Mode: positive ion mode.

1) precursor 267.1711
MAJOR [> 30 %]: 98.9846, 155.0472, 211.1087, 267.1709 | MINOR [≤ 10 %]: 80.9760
Best structure, with high confidence: Tributyl phosphate, CCCCOP(=O)(OCCCC)OCCCC (C12H27O4P, [M+H]+). Class: Organic phosphoric acids and derivatives. Elutes at 71 s.
Assigned peaks: 98.9846: H4O4P+ | 155.0472: C4H12O4P+ | 211.1087: C8H20O4P+ (C4H8 lost) | 267.1709: C12H28O4P+ (precursor)
Chance of each structure for C12H27O4P [M+H]+: 92% Tributyl phosphate, CCCCOP(=O)(OCCCC)OCCCC | 8% something else

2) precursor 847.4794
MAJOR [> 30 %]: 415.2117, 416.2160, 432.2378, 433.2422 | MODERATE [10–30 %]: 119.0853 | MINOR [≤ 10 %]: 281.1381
No annotation. Elutes at 41 s.

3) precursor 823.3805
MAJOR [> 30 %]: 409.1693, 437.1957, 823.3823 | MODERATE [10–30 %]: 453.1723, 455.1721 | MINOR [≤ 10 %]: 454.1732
Unknown. Elutes at 49 s.

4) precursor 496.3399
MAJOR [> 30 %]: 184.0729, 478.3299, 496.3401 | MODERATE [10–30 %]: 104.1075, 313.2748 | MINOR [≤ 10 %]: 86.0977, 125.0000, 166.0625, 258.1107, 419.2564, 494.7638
LPC 16:0, C24H50NO7P, [M+H]+; lysophosphatidylcholine by its class-specific fragments. The spectrum gives chain length, not branching or attachment site. Elutes at 94 s.
Assigned peaks: 104.1075: C5H14NO+ | 125.0000: C2H6O4P+ | 166.0625: C5H13NO3P+ | 184.0729: C5H15NO4P+ | 258.1107: C8H21NO6P+ | 313.2748: C19H37O3+ | 419.2564: C21H40O6P+ (C3H11NO lost) | 478.3299: C24H49NO6P+ (H2O lost) | 496.3401: C24H51NO7P+ (precursor)

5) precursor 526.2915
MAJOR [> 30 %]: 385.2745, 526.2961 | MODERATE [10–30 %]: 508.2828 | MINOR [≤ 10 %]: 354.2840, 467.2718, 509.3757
[M+H]+ of LPE 22:6, C27H44NO7P (rule-based lipid annotation). Elutes at 77 s.
Assigned peaks: 385.2745: C25H37O3+ | 508.2828: C27H43NO6P+ (H2O lost) | 526.2961: C27H45NO7P+ (precursor)

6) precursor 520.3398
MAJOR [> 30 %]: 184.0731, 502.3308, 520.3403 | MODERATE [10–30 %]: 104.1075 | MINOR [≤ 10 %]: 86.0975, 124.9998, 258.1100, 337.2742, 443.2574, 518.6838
[M+H]+ of LPC 18:2, C26H50NO7P (rule-based lipid annotation). Elutes at 82 s.
Assigned peaks: 86.0975: C5H12N+ | 104.1075: C5H14NO+ | 124.9998: C2H6O4P+ | 184.0731: C5H15NO4P+ | 258.1100: C8H21NO6P+ | 337.2742: C21H37O3+ | 443.2574: C23H40O6P+ (C3H11NO lost) | 502.3308: C26H49NO6P+ (H2O lost) | 520.3403: C26H51NO7P+ (precursor)

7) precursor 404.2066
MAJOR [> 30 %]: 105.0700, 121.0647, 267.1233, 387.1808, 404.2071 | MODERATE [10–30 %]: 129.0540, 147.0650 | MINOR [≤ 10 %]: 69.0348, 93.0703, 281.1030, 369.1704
Likely formula C22H26O6 ([M+NH4]+, ion C22H30NO6+). Elutes at 30 s.
Assigned peaks: 93.0703: C7H9+ | 105.0700: C8H9+ | 121.0647: C8H9O+ | 129.0540: C6H9O3+ | 147.0650: C6H11O4+ | 267.1233: C14H19O5+ | 281.1030: C14H17O6+ | 369.1704: C22H25O5+ (H2O + NH3 lost) | 387.1808: C22H27O6+ (NH3 lost) | 404.2071: C22H30NO6+ (precursor)
Chance of each structure for C22H26O6 [M+NH4]+: 47% Cc1ccc(C2OC3COC(c4ccc(C)cc4)OC3C(C(O)CO)O2)cc1 | 6% Cc1cccc(C2OC3COC(c4cccc(C)c4)OC3C(C(O)CO)O2)c1 | 5% Cc1ccccc1C1OC2COC(c3ccccc3C)OC2C(C(O)CO)O1 | 4% Cc1ccc(C2OCC(C3OC(c4ccc(C)cc4)OC3C(O)CO)O2)cc1 | 38% something else

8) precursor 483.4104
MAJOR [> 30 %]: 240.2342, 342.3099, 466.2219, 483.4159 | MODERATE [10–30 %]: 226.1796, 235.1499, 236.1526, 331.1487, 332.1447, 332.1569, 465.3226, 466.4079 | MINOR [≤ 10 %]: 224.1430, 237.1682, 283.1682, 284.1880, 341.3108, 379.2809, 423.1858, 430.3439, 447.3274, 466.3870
No confident match or formula. Elutes at 143 s.

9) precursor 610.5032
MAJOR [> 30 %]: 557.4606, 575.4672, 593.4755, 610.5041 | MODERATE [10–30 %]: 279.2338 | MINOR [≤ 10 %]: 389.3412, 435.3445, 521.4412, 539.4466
Likely formula C36H64O6 ([M+NH4]+, ion C36H68NO6+). Elutes at 119 s.
Assigned peaks: 279.2338: C18H31O2+ | 389.3412: C26H45O2+ | 435.3445: C27H47O4+ | 539.4466: C36H59O3+ (H9NO3 lost) | 575.4672: C36H63O5+ (H2O + NH3 lost) | 593.4755: C36H65O6+ (NH3 lost) | 610.5041: C36H68NO6+ (precursor)

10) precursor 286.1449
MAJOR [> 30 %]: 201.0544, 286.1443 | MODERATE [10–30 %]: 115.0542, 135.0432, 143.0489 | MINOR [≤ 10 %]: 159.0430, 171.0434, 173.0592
[M+H]+ of Piperine (C17H19NO3); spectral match. O=C(C=CC=Cc1ccc2c(c1)OCO2)N1CCCCC1. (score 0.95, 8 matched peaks). Elutes at 37 s.
Assigned peaks: 115.0542: C9H7+ | 135.0432: C8H7O2+ | 143.0489: C10H7O+ | 171.0434: C11H7O2+ | 173.0592: C11H9O2+ | 201.0544: C12H9O3+ (C5H11N lost) | 286.1443: C17H20NO3+ (precursor)

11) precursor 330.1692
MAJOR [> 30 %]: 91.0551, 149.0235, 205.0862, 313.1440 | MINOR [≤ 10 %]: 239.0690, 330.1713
Benzyl butyl phthalate, CCCCOC(=O)c1ccccc1C(=O)OCc1ccccc1 or a close isomer (C19H20O4, [M+NH4]+). Class: Benzene and substituted derivatives. Elutes at 67 s.
Assigned peaks: 91.0551: C7H7+ | 149.0235: C8H5O3+ | 205.0862: C12H13O3+ | 313.1440: C19H21O4+ (NH3 lost) | 330.1713: C19H24NO4+ (precursor)
Chance of each structure for C19H20O4 [M+NH4]+: 99% Benzyl butyl phthalate, CCCCOC(=O)c1ccccc1C(=O)OCc1ccccc1 | 1% something else

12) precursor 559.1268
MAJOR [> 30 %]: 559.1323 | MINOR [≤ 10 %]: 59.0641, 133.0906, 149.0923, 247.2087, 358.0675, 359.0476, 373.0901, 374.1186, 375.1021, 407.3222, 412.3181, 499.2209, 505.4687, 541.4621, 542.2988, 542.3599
No confident match or formula. Elutes at 182 s.

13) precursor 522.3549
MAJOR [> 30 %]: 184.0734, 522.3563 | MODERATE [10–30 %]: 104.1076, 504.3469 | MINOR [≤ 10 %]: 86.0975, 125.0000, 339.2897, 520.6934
Lipid: LPC 18:1 (C26H52NO7P, [M+H]+). Elutes at 105 s.
Assigned peaks: 86.0975: C5H12N+ | 104.1076: C5H14NO+ | 125.0000: C2H6O4P+ | 184.0734: C5H15NO4P+ | 339.2897: C21H39O3+ | 504.3469: C26H51NO6P+ (H2O lost) | 522.3563: C26H53NO7P+ (precursor)

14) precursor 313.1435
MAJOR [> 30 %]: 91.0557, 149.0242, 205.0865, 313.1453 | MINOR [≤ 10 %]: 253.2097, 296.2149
Unknown. Elutes at 92 s.

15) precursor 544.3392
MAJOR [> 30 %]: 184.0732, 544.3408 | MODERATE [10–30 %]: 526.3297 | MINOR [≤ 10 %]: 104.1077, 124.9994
lysophosphatidylcholine; LPC 20:4; C28H50NO7P; [M+H]+. Elutes at 72 s.
Assigned peaks: 104.1077: C5H14NO+ | 124.9994: C2H6O4P+ | 184.0732: C5H15NO4P+ | 526.3297: C28H49NO6P+ (H2O lost) | 544.3408: C28H51NO7P+ (precursor)

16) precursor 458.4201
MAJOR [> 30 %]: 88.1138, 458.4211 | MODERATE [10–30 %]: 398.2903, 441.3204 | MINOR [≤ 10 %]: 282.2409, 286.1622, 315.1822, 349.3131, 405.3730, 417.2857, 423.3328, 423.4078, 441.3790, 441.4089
No annotation. Elutes at 250 s.

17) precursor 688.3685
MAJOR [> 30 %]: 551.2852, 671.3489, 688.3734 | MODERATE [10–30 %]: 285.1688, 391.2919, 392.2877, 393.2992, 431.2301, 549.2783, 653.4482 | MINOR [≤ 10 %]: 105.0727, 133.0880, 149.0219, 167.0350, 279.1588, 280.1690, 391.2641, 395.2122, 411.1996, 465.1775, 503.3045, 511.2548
No annotation. Elutes at 221 s.

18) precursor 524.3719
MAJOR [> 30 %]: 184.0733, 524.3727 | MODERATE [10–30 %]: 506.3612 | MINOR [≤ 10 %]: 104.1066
Fragments are those of a lysophosphatidylcholine. Mass fits LPC 18:0, C26H54NO7P, as [M+H]+. Elutes at 136 s.
Assigned peaks: 104.1066: C5H14NO+ | 184.0733: C5H15NO4P+ | 506.3612: C26H53NO6P+ (H2O lost) | 524.3727: C26H55NO7P+ (precursor)

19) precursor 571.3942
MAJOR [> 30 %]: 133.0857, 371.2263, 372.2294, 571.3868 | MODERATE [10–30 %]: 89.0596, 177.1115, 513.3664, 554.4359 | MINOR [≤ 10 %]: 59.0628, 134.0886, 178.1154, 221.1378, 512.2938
Unknown. Elutes at 116 s.

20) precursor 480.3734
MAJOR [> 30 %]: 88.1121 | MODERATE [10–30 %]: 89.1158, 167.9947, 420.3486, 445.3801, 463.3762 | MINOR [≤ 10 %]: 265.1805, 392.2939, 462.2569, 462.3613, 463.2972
No confident match or formula. Elutes at 250 s.

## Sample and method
Study design: Plasma from bariatric weight loss clinic patients with different glycemic status (normoglycemic, pre-diabetic, diabetic) and with or without neuropathy was profiled by untargeted metabolomics. The design allows comparing glycemic groups and neuropathy status.
Run details: run type: pooled QC; method: reversed-phase LC-MS positive mode QTOF
Project: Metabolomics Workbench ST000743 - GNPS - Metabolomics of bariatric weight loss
